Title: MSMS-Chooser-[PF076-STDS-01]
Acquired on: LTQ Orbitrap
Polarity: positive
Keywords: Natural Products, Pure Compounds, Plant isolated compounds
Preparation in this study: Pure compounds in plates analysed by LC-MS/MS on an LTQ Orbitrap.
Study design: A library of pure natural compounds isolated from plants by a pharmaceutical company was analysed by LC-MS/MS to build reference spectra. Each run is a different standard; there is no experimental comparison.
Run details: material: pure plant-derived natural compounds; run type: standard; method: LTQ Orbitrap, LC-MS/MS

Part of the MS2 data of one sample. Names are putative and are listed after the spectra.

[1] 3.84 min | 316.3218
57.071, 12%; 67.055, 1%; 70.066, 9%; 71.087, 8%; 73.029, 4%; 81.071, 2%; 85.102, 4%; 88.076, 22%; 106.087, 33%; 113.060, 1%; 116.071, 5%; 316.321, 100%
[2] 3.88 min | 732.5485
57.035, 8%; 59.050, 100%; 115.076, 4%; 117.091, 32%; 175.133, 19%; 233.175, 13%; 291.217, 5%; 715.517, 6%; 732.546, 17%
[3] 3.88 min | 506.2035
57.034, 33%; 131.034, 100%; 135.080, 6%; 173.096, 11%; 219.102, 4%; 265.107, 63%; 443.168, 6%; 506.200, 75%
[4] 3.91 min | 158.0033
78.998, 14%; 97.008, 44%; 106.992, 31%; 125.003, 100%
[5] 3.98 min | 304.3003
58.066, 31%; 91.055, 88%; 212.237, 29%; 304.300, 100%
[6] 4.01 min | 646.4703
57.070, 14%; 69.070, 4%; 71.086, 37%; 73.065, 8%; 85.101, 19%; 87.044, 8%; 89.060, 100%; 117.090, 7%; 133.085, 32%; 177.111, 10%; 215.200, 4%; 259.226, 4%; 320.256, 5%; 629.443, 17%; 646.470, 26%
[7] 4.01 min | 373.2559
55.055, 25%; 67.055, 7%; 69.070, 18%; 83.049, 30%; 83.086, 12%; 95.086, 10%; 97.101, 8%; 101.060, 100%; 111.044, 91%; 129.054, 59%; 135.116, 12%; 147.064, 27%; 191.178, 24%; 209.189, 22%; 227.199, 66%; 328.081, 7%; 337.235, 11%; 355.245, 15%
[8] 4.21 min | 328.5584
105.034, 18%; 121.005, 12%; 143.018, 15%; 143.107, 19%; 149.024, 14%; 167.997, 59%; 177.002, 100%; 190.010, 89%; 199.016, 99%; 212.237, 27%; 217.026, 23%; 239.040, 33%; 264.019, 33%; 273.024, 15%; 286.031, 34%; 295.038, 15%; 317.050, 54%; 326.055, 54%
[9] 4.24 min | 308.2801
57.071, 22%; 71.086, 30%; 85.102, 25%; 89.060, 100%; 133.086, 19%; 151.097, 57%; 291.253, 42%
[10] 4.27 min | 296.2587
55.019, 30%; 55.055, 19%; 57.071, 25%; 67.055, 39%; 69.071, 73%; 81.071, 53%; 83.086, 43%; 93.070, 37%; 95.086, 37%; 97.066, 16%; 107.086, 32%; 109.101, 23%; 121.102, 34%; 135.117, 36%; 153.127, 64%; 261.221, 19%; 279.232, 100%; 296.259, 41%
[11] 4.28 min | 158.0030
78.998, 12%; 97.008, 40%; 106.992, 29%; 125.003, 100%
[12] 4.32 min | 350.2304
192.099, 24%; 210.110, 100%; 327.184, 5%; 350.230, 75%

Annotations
1 (316.3218): Composition C19H42NO2+; not identified further.
Annotated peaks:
- 57.071: C4H9+
- 67.055: C5H7+
- 71.087: C5H11+
- 73.029: C3H5O2+
- 81.071: C6H9+
- 85.102: C6H13+
- 316.321: C19H42NO2+ (precursor)
2 (732.5485): C36H74O13, seen as [M+NH4]+; assigned to PPG (12), CC(O)COC(C)COC(C)COC(C)COC(C)COC(C)COC(C)COC(C)COC(C)COC(C)COC(C)COC(C)CO. Likely class: Organooxygen compounds.
Annotated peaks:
- 57.035: C3H5O+
- 59.050: C3H7O+
- 115.076: C6H11O2+
- 117.091: C6H13O2+
- 175.133: C9H19O3+
- 233.175: C12H25O4+
- 291.217: C15H31O5+
- 715.517: C36H75O13+ (NH3 lost)
- 732.546: C36H78NO13+ (precursor)
Structure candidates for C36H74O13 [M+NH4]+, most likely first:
- 94% PPG (12), CC(O)COC(C)COC(C)COC(C)COC(C)COC(C)COC(C)COC(C)COC(C)COC(C)COC(C)COC(C)CO
- 6% other
3 (506.2035): Likely formula C25H28O10 ([M+NH4]+, ion C25H32NO10+).
Annotated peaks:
- 57.034: C3H5O+
- 131.034: C5H7O4+
- 135.080: C9H11O+
- 173.096: C12H13O+
- 219.102: C13H15O3+
- 265.107: C14H17O5+
- 506.200: C25H32NO10+ (precursor)
Structure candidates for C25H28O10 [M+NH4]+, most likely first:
- 21% CC(C)(c1ccc(OCC(COC=O)OC=O)cc1)c1ccc(OCC(COC=O)OC=O)cc1 (in silico)
- 79% other
4 (158.0033): Not annotated.
5 (304.3003): [M]+ of C21H38N: Benzododecinium, CCCCCCCCCCCC[N+](C)(C)Cc1ccccc1, or an isomer much like it. Likely class: Benzene and substituted derivatives.
Annotated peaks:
- 58.066: C3H8N+
- 91.055: C7H7+
- 212.237: C14H30N+ (C7H8 lost)
- 304.300: C21H38N+ (precursor)
Structure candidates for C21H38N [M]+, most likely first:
- 97% Benzododecinium, CCCCCCCCCCCC[N+](C)(C)Cc1ccccc1
- 3% other
6 (646.4703): Likely formula C31H64O12 ([M+NH4]+, ion C31H68NO12+). Likely class: Organooxygen compounds.
Annotated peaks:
- 57.070: C4H9+
- 69.070: C5H9+
- 71.086: C5H11+
- 73.065: C4H9O+
- 85.101: C6H13+
- 87.044: C4H7O2+
- 89.060: C4H9O2+
- 117.090: C6H13O2+
- 133.085: C6H13O3+
- 215.200: C13H27O2+
- 259.226: C15H31O3+
- 646.470: C31H68NO12+ (precursor)
Structure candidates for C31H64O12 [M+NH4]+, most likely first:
- 45% CCCCCCCCCOCCOCCOCCOCCOCCOCCOCCOCCOCCOCCOCCO
- 55% other
7 (373.2559): Likely formula C20H36O6 ([M+H]+, ion C20H37O6+).
Annotated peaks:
- 55.055: C4H7+
- 67.055: C5H7+
- 69.070: C5H9+
- 83.049: C5H7O+
- 83.086: C6H11+
- 95.086: C7H11+
- 97.101: C7H13+
- 101.060: C5H9O2+
- 111.044: C6H7O2+
- 129.054: C6H9O3+
- 135.116: C10H15+
- 147.064: C6H11O4+
- 209.189: C14H25O+ (C6H12O5 lost)
8 (328.5584): Unknown.
9 (308.2801): Likely formula C16H34O4 ([M+NH4]+, ion C16H38NO4+). Likely class: Organooxygen compounds.
Annotated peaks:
- 57.071: C4H9+
- 71.086: C5H11+
- 85.102: C6H13+
- 151.097: C6H15O4+ (C10H23N lost)
- 291.253: C16H35O4+ (NH3 lost)
Structure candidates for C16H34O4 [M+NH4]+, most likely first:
- 49% 2-[2-(2-decoxyethoxy)ethoxy]ethanol, CCCCCCCCCCOCCOCCOCCO
- 14% 2-[2-[2-(8-methylnonoxy)ethoxy]ethoxy]ethanol, CC(C)CCCCCCCOCCOCCOCCO
- 6% 2-[2-[2-(3-methylnonoxy)ethoxy]ethoxy]ethanol, CCCCCCC(C)CCOCCOCCOCCO
- 4% 2-[2-[2-(7-methylnonoxy)ethoxy]ethoxy]ethanol, CCC(C)CCCCCCOCCOCCOCCO
- 27% other
10 (296.2587): Composition C18H34NO2+; not identified further.
Annotated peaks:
- 55.019: C3H3O+
- 55.055: C4H7+
- 57.071: C4H9+
- 67.055: C5H7+
- 69.071: C5H9+
- 81.071: C6H9+
- 83.086: C6H11+
- 93.070: C7H9+
- 95.086: C7H11+
- 97.066: C6H9O+ (C12H25NO lost)
- 107.086: C8H11+ (C10H23NO2 lost)
- 109.101: C8H13+ (C10H21NO2 lost)
- 121.102: C9H13+ (C9H21NO2 lost)
- 135.117: C10H15+ (C8H19NO2 lost)
- 153.127: C10H17O+ (C8H17NO lost)
- 261.221: C18H29O+ (H2O + NH3 lost)
- 279.232: C18H31O2+ (NH3 lost)
- 296.259: C18H34NO2+ (precursor)
11 (158.0030): No annotation.
12 (350.2304): Composition C18H33NNaO4+; not identified further.
Annotated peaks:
- 192.099: C9H15NNaO2+ (C9H18O2 lost)
- 210.110: C9H17NNaO3+ (C9H16O lost)
- 350.230: C18H33NNaO4+ (precursor)
